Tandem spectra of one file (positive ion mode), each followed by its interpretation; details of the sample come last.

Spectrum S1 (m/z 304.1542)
304.154(1.00)[C17H22NO4+ precursor]  182.118(1.00)[C10H16NO2+ from *C1CC2CCC(C1C(=O)OC)N2C]  217.246(0.22)  82.066(0.07)[C5H8N+]  150.091(0.04)[C9H12NO+ loss of C8H10O3]  105.034(0.04)[C7H5O+ benzoyl]  119.049(0.03)[C8H7O+ loss of C9H15NO3]  301.705(0.02)  108.081(0.02)[C7H10N+ loss of C10H12O4]  189.815(0.02)  231.848(0.02)  186.148(0.02)  194.163(0.02)  272.128(0.01)  70.980(0.01)  198.095(0.01)  137.893(0.01)
Interpretation: Putatively Cocaine (C17H21NO4, [M+H]+): C12CCC(CC(OC(=O)c3ccccc3)C1C(=O)OC)N2C. Class: Benzene and substituted derivatives. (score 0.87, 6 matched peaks). It comes off at 3.6 min.

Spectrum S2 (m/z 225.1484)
99.044(1.00)[C5H7O2+ loss of C8H14O]  183.138(0.58)[C11H19O2+ loss of C2H2O]  167.107(0.54)[C10H15O2+ loss of C3H6O]  225.149(0.47)[C13H21O3+ precursor]  107.086(0.30)[C8H11+ loss of C5H10O3]  109.065(0.25)[C7H9O+ loss of C6H12O2]  123.081(0.24)[C8H11O+ loss of C5H10O2]  165.127(0.18)[C11H17O+ loss of C2H4O2]  149.096(0.18)[C10H13O+ loss of C3H8O2]  125.096(0.13)[C8H13O+ loss of C5H8O2]  71.050(0.13)[C4H7O+ loss of C9H14O2]  123.117(0.12)[C9H15+ loss of C4H6O3]  121.101(0.11)[C9H13+ loss of C4H8O3]  147.117(0.08)[C11H15+ loss of C2H6O3]  83.086(0.08)[C6H11+ loss of C7H10O3]  139.112(0.06)[C9H15O+ loss of C4H6O2]  189.127(0.06)[C13H17O+ loss of 2 H2O]  207.186(0.06)  85.029(0.04)[C4H5O2+ loss of C9H16O]  160.987(0.04)  113.096(0.04)  95.086(0.03)  207.138(0.03)  101.950(0.03)  81.070(0.03)  137.096(0.02)  55.055(0.02)  141.127(0.02)
Interpretation: Ion formula C13H21O3+; adduct and structure open. Confidence 1.00. It comes off at 3.6 min.

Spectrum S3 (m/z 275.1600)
86.097(1.00)[C5H12N+ loss of C7H11NO5]  146.118(0.91)[C7H16NO2+ loss of C5H7NO3]  275.160(0.25)[C12H23N2O5+ precursor]  84.045(0.19)[C4H6NO+ loss of C8H17NO4]  258.134(0.17)[C12H20NO5+ loss of NH3]  130.050(0.10)[C5H8NO3+ loss of C7H15NO2]  212.128(0.08)[C11H18NO3+ loss of CH5NO2]  184.133(0.06)[C10H18NO2+ loss of C2H5NO3]  198.112(0.06)[C10H16NO3+ loss of C2H7NO2]  69.071(0.03)  243.133(0.02)  102.055(0.01)[C4H8NO2+ loss of C8H15NO3]  257.151(0.01)[C12H21N2O4+ loss of H2O]  229.156(0.01)
Interpretation: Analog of gamma-Glutamylleucine (CC(C)CC(N=C(O)CCC(N)C(=O)O)C(=O)O); mass difference +14.0157, +CH2. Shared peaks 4, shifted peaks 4. So [M+H]+ of C12H22N2O5. Suggests one more CH2 (methylated form or homolog). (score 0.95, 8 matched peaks). It comes off at 3.3 min.

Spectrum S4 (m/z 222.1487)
222.149(1.00)[C13H20NO2+ precursor]  204.138(0.42)[C13H18NO+ loss of H2O]  204.102(0.02)  108.081(0.02)  164.144(0.01)  176.143(0.01)  190.122(0.01)  162.091(0.01)  164.071(0.01)  176.107(0.01)  197.194(0.01)  100.085(0.01)  81.114(0.01)
Interpretation: Ion formula C13H20NO2+; adduct and structure open. Confidence 0.99. It comes off at 3.2 min.

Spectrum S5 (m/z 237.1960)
237.196(1.00)[C14H25N2O+ precursor]  220.170(0.73)[C14H22NO+ loss of NH3]  208.170(0.36)[C13H22NO+ loss of CH3N]  213.923(0.14)  190.159(0.10)[C13H20N+ loss of CH5NO]  194.154(0.09)[C12H20NO+ loss of C2H5N]  231.995(0.07)  192.175(0.06)[C13H22N+ loss of CH3NO]  135.080(0.05)[C9H11O+ loss of C5H14N2]  107.086(0.04)[C8H11+ loss of C6H14N2O]  219.102(0.04)  177.091(0.04)  191.107(0.03)  55.935(0.03)  219.138(0.03)  183.912(0.03)  192.139(0.02)  205.087(0.02)  191.130(0.02)  137.060(0.02)  95.086(0.02)  145.101(0.02)  131.086(0.02)  152.879(0.02)  99.045(0.02)  171.961(0.02)  201.923(0.02)  55.950(0.02)
Interpretation: Best ion formula, uncertain: C14H25N2O+. Confidence 0.65. It comes off at 2.9 min.

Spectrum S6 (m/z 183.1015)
183.102(1.00)[C10H15O3+ precursor]  165.091(0.91)[C10H13O2+ loss of H2O]  125.060(0.74)[C7H9O2+ loss of C3H6O]  99.044(0.72)[C5H7O2+ loss of C5H8O]  123.081(0.49)[C8H11O+ loss of C2H4O2]  137.096(0.47)[C9H13O+ loss of CH2O2]  113.964(0.45)  155.107(0.32)[C9H15O2+ loss of CO]  93.070(0.28)[C7H9+ loss of C3H6O3]  97.065(0.26)[C6H9O+ loss of C4H6O2]  95.086(0.23)[C7H11+ loss of C3H4O3]  131.974(0.21)  147.080(0.18)[C10H11O+ loss of 2 H2O]  159.969(0.18)  141.959(0.17)  127.075(0.15)[C7H11O2+ loss of C3H4O]  119.086(0.14)[C9H11+ loss of CH2O2 + H2O]  141.091(0.12)[C8H13O2+ loss of C2H2O]  109.101(0.09)[C8H13+ loss of C2H2O3]  118.968(0.09)  81.070(0.09)[C6H9+ loss of C4H6O3]  71.050(0.08)[C4H7O+ loss of C6H8O2]  72.938(0.07)  101.060(0.05)[C5H9O2+ loss of C5H6O]  90.948(0.04)  141.983(0.04)  83.050(0.04)  109.065(0.03)
Interpretation: Ion formula C10H15O3+; adduct and structure open. Possibly formed in the source. Confidence 1.00. It comes off at 3.1 min.

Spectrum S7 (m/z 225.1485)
99.045(1.00)[C5H7O2+ loss of C8H14O]  225.149(0.70)[C13H21O3+ precursor]  167.107(0.62)[C10H15O2+ loss of C3H6O]  183.138(0.52)[C11H19O2+ loss of C2H2O]  160.987(0.39)  123.081(0.36)[C8H11O+ loss of C5H10O2]  109.065(0.35)[C7H9O+ loss of C6H12O2]  107.086(0.31)[C8H11+ loss of C5H10O3]  101.950(0.28)  121.101(0.25)[C9H13+ loss of C4H8O3]  149.096(0.24)[C10H13O+ loss of C3H8O2]  165.128(0.21)[C11H17O+ loss of C2H4O2]  178.998(0.19)  137.971(0.19)  165.091(0.18)[C10H13O2+ loss of C3H8O]  123.117(0.17)[C9H15+ loss of C4H6O3]  119.961(0.16)  71.050(0.16)[C4H7O+ loss of C9H14O2]  207.138(0.15)[C13H19O2+ loss of H2O]  125.096(0.14)[C8H13O+ loss of C5H8O2]  147.117(0.14)[C11H15+ loss of C2H6O3]  201.973(0.11)  189.128(0.11)[C13H17O+ loss of 2 H2O]  193.122(0.10)[C12H17O2+ loss of CH4O]  95.086(0.10)[C7H11+ loss of C6H10O3]  207.102(0.10)  184.003(0.09)  137.096(0.09)[C9H13O+ loss of C4H8O2]
Interpretation: Ion formula C13H21O3+; adduct and structure open. Confidence 1.00. It comes off at 3.7 min.

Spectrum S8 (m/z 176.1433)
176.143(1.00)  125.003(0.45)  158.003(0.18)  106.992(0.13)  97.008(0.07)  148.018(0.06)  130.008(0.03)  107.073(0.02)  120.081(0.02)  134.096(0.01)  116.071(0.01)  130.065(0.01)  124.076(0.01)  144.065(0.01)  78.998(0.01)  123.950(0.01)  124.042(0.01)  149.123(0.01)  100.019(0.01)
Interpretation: No annotation. It comes off at 3.5 min.

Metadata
Source given for the study: environmental samples
Preparation in this study: PPL solid-phase extraction of DOM; reversed-phase LC-MS/MS, mostly positive mode, on Orbitrap instruments (Q Exactive, Q Exactive HF, LTQ Orbitrap Elite, ID-X).
Study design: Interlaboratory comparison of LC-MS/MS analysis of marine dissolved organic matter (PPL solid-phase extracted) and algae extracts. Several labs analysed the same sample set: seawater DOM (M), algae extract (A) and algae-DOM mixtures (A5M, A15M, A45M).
Extract: PPL solid-phase extraction
Material: algae extract
Method: laboratory 8
Study: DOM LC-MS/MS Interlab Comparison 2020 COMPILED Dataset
